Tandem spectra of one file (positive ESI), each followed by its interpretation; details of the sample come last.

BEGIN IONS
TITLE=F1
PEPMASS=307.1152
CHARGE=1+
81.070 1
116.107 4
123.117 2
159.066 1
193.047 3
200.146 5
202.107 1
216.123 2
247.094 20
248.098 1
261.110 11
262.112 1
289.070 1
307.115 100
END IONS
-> Likely formula C14H20O6 ([M+Na]+, ion C14H20NaO6+). Elutes at 185 s.

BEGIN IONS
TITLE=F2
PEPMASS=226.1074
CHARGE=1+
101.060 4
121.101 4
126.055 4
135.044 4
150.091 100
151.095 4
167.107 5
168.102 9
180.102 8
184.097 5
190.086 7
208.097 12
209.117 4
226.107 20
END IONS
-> Likely formula C11H15NO4 ([M+H]+, ion C11H16NO4+). Elutes at 186 s.

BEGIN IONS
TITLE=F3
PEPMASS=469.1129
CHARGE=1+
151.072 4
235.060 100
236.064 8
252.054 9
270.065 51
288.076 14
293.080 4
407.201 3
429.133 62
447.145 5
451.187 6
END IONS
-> Not annotated. Elutes at 186 s.

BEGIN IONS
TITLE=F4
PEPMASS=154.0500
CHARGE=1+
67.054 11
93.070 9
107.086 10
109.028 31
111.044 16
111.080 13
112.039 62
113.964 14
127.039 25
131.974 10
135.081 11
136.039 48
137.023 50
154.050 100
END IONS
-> Ion formula C7H8NO3+; adduct and structure open. Elutes at 187 s.

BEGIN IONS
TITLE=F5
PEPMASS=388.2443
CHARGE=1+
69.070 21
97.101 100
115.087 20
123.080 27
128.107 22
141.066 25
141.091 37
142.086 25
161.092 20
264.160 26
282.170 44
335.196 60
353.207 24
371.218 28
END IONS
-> Likely formula C18H30N2O6 ([M+NH4]+, ion C18H34N3O6+). Elutes at 191 s.

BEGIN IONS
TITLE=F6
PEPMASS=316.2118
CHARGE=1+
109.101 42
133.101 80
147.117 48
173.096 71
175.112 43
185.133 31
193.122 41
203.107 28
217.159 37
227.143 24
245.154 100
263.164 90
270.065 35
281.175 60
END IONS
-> Likely formula C16H26O5 ([M+NH4]+, ion C16H30NO5+). Elutes at 191 s.

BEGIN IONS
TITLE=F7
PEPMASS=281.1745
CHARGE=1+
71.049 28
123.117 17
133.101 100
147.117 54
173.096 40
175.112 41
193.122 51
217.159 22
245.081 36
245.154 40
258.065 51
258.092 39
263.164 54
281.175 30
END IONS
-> Ion formula C16H25O4+; adduct and structure open. Elutes at 191 s.

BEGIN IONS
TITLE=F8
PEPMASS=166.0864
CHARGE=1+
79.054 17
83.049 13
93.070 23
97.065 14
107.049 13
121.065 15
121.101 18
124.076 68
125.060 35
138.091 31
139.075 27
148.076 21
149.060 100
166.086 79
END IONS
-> Ion formula C9H12NO2+; adduct and structure open. Elutes at 192 s.

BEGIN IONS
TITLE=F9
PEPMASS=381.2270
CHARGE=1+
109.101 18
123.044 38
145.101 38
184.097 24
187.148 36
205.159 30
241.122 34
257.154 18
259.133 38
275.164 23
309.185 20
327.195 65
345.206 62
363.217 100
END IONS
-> Likely formula C21H32O6 ([M+H]+, ion C21H33O6+). Elutes at 192 s.

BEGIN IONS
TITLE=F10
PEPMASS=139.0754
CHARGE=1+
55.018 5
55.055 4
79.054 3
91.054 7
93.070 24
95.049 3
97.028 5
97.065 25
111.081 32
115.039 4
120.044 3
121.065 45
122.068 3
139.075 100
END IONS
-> Ion formula C8H11O2+; adduct and structure open. Elutes at 192 s.

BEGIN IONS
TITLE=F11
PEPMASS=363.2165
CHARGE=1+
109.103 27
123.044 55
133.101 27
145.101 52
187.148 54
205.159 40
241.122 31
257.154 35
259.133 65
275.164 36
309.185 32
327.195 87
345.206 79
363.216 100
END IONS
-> Ion formula C21H31O5+; adduct and structure open. Elutes at 193 s.

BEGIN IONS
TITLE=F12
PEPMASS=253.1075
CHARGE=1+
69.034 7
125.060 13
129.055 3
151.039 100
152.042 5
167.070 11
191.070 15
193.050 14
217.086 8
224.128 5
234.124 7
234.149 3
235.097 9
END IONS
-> Likely formula C13H16O5 ([M+H]+, ion C13H17O5+). Likely class: Organooxygen compounds. Elutes at 193 s.

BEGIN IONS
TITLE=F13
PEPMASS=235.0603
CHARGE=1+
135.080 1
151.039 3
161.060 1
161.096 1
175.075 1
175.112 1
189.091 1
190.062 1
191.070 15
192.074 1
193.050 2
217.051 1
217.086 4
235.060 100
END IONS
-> Likely formula C12H10O5 ([M+H]+, ion C12H11O5+). Elutes at 194 s.
Structure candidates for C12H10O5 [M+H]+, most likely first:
- COc1ccc2c(CC(=O)O)cc(=O)oc2c1 0.24
- Cc1cc(O)cc2oc(CC(=O)O)cc(=O)c12 (in silico) 0.04
- 2-(7-hydroxy-8-methyl-2-oxochromen-4-yl)acetic acid, Cc1c(O)ccc2c(CC(=O)O)cc(=O)oc12 0.03
- not listed 0.69

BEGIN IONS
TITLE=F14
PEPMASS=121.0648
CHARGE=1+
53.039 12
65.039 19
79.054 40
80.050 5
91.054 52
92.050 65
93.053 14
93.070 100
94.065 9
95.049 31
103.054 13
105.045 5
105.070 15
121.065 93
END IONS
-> Ion formula C8H9O+; adduct and structure open. Co-elutes with F8, which gives this ion as a fragment: possibly formed in the source. Elutes at 195 s.

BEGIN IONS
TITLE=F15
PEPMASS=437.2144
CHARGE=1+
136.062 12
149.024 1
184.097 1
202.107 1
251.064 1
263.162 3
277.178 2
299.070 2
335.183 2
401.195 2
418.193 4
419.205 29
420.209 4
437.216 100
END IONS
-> Likely formula C21H34O8 ([M+Na]+, ion C21H34NaO8+). Elutes at 197 s.
Structure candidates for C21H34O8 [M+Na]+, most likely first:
- CC1=C(C)OC(=O)C(CC=CO)C(C)C(O)C(O)C(C)(O)CC(C)C(=O)C(O)C1 0.10
- not listed 0.90

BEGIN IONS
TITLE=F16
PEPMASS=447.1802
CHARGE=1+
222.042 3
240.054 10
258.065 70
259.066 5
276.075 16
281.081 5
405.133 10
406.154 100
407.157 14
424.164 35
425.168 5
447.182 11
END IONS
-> Unassigned. Elutes at 197 s.

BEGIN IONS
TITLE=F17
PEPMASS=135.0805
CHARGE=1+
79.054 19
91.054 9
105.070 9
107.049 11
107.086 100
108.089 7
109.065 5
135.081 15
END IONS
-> Ion formula C9H11O+; adduct and structure open. Elutes at 199 s.

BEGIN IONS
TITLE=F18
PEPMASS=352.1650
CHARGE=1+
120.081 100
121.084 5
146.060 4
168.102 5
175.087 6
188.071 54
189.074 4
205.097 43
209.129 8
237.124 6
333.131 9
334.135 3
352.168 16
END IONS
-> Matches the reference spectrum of H-phe-trp-oh. Formula C20H21N3O3, ion [M+H]+, structure NC(Cc1ccccc1)C(=O)NC(Cc1c[nH]c2ccccc12)C(=O)O. Belongs to Organic acids and derivatives / Carboxylic acids and derivatives. Elutes at 199 s.

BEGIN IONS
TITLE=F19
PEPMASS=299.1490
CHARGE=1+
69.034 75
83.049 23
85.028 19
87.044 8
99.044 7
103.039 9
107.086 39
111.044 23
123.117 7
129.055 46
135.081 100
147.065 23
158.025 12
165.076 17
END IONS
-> Likely formula C15H22O6 ([M+H]+, ion C15H23O6+). Elutes at 199 s.
Structure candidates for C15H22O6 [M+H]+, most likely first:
- Cc1ccc(C2OCC(O)C(C(O)C(O)CO)O2)cc1C 0.14
- Cc1ccc(C2OC(CO)C(O)C(C(O)CO)O2)cc1C 0.11
- Cc1ccc(C2OCC(O)C(C(O)C(O)CO)O2)c(C)c1 0.05
- not listed 0.70

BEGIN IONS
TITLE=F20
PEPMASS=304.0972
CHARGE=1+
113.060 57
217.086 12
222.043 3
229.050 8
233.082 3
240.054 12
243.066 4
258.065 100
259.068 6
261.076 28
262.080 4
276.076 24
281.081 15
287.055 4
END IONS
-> Not annotated. Elutes at 204 s.

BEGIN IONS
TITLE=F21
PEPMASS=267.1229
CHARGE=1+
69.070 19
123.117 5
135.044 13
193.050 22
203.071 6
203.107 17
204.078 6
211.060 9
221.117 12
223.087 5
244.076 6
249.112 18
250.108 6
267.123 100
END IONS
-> Ion formula C14H19O5+; adduct and structure open. Elutes at 204 s.

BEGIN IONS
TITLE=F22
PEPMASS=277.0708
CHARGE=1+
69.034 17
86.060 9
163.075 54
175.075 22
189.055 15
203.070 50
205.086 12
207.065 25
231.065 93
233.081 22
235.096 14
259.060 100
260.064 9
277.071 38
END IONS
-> Likely formula C14H12O6 ([M+H]+, ion C14H13O6+). Elutes at 204 s.

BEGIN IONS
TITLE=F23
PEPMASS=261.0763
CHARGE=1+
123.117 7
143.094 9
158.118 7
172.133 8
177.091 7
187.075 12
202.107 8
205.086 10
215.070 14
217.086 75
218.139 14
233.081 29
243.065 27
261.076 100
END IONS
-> Ion formula C14H13O5+; adduct and structure open. Elutes at 205 s.

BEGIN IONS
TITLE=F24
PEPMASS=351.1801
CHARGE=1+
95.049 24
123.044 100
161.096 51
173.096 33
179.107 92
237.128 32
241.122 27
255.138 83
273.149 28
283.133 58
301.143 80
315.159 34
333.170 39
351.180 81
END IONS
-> Likely formula C19H26O6 ([M+H]+, ion C19H27O6+). Elutes at 206 s.

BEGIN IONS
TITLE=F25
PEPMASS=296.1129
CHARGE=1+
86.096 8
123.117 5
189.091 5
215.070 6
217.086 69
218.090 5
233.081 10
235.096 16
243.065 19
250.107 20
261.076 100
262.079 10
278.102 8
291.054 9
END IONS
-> Ion formula C14H18NO6+; adduct and structure open. Elutes at 207 s.

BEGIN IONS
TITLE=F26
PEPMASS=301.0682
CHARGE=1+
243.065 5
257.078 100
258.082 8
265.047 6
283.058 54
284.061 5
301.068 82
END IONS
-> Likely formula C14H14O6 ([M+Na]+, ion C14H14NaO6+). Elutes at 208 s.
Structure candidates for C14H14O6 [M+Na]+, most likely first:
- Alternarienonic acid, COc1cc(O)c(C(=O)O)c(C2=C(C)CC(O)C2=O)c1 0.12
- COc1cc(O)c2c(c1)C(C(=O)O)=C(C)CC(O)C2=O 0.03
- not listed 0.85

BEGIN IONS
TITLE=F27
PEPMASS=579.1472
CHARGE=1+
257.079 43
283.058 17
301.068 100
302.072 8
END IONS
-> Ion formula C28H28NaO12+; adduct and structure open. Elutes at 208 s.

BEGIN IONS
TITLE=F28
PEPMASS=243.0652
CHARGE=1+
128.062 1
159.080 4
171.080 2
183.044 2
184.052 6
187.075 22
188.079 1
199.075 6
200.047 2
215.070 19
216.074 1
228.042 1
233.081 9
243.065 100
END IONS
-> Ion formula C14H11O4+; adduct and structure open. May be an in-source fragment. Elutes at 208 s.

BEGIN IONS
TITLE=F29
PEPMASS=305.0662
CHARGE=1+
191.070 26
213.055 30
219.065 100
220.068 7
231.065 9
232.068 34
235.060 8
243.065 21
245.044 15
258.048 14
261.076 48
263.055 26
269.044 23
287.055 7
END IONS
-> Likely formula C15H12O7 ([M+H]+, ion C15H13O7+). Elutes at 210 s.

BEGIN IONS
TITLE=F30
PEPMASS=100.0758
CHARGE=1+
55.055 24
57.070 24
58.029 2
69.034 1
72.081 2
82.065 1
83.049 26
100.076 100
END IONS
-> Ion formula C5H10NO+; adduct and structure open. Elutes at 211 s.

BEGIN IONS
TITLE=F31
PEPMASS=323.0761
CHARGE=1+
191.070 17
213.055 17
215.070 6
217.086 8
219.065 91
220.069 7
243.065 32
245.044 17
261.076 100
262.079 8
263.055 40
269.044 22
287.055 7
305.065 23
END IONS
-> Ion formula C15H15O8+; adduct and structure open. Elutes at 211 s.

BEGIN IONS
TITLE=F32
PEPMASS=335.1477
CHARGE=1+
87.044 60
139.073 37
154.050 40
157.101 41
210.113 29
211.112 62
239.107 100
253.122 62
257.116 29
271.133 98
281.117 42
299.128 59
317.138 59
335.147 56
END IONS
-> Ion formula C18H23O6+; adduct and structure open. Elutes at 212 s.

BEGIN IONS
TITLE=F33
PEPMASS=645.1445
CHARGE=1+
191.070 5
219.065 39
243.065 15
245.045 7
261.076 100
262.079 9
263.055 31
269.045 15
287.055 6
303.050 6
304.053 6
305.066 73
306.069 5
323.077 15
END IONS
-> Ion formula C30H29O16+; adduct and structure open. Elutes at 213 s.

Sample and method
Species: Alternaria
MS platform: Q Exactive
This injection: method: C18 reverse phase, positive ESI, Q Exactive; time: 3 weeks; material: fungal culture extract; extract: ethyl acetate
Title: Chemical and Genetic Fungal Diversity
